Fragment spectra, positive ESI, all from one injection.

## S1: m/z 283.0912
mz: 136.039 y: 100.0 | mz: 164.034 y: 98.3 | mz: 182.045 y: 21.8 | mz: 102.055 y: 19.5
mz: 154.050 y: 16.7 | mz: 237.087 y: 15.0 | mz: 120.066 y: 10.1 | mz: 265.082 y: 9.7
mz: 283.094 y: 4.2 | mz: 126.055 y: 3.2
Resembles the [M+H]+ spectrum of methyl 2-[(3-formamido-2-hydroxybenzoyl)amino]-3-hydroxybutanoate (COC(=O)C(NC(=O)c1cccc(NC=O)c1O)C(C)O, m/z 297.1081); the precursor differs by -CH2. Formula C12H14N2O6, [M+H]+. The scaffold is a hypothesis. Eluted at 3.4 min.
Annotated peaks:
- 283.094 C12H15N2O6+ precursor
- 265.082 C12H13N2O5+ (H2O lost)
- 237.087 C11H13N2O4+ (CH2O2 lost)
- 182.045 C8H8NO4+ (C4H7NO2 lost)
- 164.034 C8H6NO3+ (C4H9NO3 lost)
- 154.050 C7H8NO3+ (C5H7NO3 lost)
- 136.039 C7H6NO2+ (C5H9NO4 lost)
- 126.055 C6H8NO2+ (C6H7NO4 lost)
- 120.066 C4H10NO3+ (C8H5NO3 lost)
- 102.055 C4H8NO2+ (C8H7NO4 lost)

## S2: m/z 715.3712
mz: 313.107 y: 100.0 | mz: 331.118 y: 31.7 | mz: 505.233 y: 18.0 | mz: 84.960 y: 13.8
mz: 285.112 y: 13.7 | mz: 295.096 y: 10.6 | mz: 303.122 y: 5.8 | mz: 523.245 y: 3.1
No confident match or formula. Eluted at 3.4 min.

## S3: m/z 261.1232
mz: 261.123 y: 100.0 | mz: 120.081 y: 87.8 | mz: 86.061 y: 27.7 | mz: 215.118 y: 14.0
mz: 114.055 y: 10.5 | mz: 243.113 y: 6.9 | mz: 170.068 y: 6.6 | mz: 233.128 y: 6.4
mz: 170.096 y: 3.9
Tentative: cyclo(-L-Phe-D-6-Hyp) (C14H16N2O3, [M+H]+), O=C1C(Cc2ccccc2)NC(=O)C2(O)CCCN12, or a close isomer. The spectrum does not separate it from cyclo(Phe-4-Hyp) (O=C1NC(Cc2ccccc2)C(=O)N2CC(O)CC12). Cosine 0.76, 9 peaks. Eluted at 3.4 min.
Annotated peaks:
- 261.123 C14H17N2O3+ precursor
- 215.118 C13H15N2O+ (CH2O2 lost)
- 170.096 C12H12N+ (C2H5NO3 lost)
- 120.081 C8H10N+ (C6H7NO3 lost)
- 114.055 C5H8NO2+ (C9H9NO lost)
- 86.061 C4H8NO+ (C10H9NO2 lost)

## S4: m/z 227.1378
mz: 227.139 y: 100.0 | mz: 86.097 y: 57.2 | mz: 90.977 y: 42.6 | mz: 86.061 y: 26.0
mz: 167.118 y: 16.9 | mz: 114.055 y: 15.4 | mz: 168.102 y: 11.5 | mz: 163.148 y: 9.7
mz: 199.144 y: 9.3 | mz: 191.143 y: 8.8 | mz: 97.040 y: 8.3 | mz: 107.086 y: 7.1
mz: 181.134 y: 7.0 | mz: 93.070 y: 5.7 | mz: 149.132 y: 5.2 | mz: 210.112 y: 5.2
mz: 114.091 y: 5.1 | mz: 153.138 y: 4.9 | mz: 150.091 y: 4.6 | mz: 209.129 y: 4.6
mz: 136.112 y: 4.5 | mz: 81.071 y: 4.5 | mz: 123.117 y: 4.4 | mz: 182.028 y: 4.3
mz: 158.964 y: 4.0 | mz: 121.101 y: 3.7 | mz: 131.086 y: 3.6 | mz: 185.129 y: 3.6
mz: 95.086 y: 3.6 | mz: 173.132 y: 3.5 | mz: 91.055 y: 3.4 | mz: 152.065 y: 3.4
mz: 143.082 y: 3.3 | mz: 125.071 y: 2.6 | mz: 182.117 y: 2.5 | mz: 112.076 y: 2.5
C11H19N2O3+; most likely C11H18N2O3 as [M+H]+. No structure assigned. Class: Carboxylic acids and derivatives. Estimated probability 0.94. Eluted at 3.6 min.
Possible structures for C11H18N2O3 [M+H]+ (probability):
- CC(C)CC1NC(=O)C2C(O)CCN2C1=O: 0.08
- cyclo(L-Leu-L-4-Hyp), CC(C)CC1NC(=O)C2CC(O)CN2C1=O: 0.05
- not listed: 0.87
Annotated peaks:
- 227.139 C11H19N2O3+ precursor
- 210.112 C11H16NO3+ (NH3 lost)
- 209.129 C11H17N2O2+ (H2O lost)
- 199.144 C10H19N2O2+ (CO lost)
- 185.129 C9H17N2O2+ (C2H2O lost)
- 182.117 C10H16NO2+ (CH3NO lost)
- 181.134 C10H17N2O+ (CH2O2 lost)
- 168.102 C9H14NO2+ (C2H5NO lost)
- 167.118 C9H15N2O+ (C2H4O2 lost)
- 153.138 C9H17N2+ (C2H2O3 lost)
- 150.091 C9H12NO+ (C2H7NO2 lost)
- 143.082 C6H11N2O2+ (C5H8O lost)
- 136.112 C9H14N+ (C2H5NO3 lost)
- 131.086 C10H11+ (CH8N2O3 lost)
- 125.071 C6H9N2O+ (C5H10O2 lost)
- 123.117 C9H15+ (C2H4N2O3 lost)
- 121.101 C9H13+ (C2H6N2O3 lost)
- 114.091 C6H12NO+ (C5H7NO2 lost)
- 114.055 C5H8NO2+ (C6H11NO lost)
- 112.076 C6H10NO+ (C5H9NO2 lost)
- 107.086 C8H11+ (C3H8N2O3 lost)
- 97.040 C4H5N2O+ (C7H14O2 lost)
- 95.086 C7H11+ (C4H8N2O3 lost)
- 93.070 C7H9+ (C4H10N2O3 lost)
- 91.055 C7H7+ (C4H12N2O3 lost)
- 86.097 C5H12N+ (C6H7NO3 lost)
- 86.061 C4H8NO+ (C7H11NO2 lost)
- 81.071 C6H9+ (C5H10N2O3 lost)

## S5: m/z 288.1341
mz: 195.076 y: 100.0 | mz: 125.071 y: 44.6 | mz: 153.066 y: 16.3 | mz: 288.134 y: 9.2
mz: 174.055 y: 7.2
Composition C15H18N3O3+; not identified further. Estimated probability 1.00. Eluted at 3.7 min.
Annotated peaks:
- 288.134 C15H18N3O3+ precursor
- 195.076 C9H11N2O3+ (C6H7N lost)
- 174.055 C10H8NO2+ (C5H10N2O lost)
- 153.066 C7H9N2O2+ (C8H9NO lost)
- 125.071 C6H9N2O+ (C9H9NO2 lost)

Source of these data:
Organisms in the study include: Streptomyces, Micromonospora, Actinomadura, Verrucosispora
MS platform: Q Exactive
Preparation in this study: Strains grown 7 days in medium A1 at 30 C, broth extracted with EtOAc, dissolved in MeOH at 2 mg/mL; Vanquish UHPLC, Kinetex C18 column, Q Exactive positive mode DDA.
Sample: strain: PTE-036; method: Q Exactive, C18, positive mode; extract: ethyl acetate; time: 7 days; material: bacterial culture crude extract; medium: medium A1
Data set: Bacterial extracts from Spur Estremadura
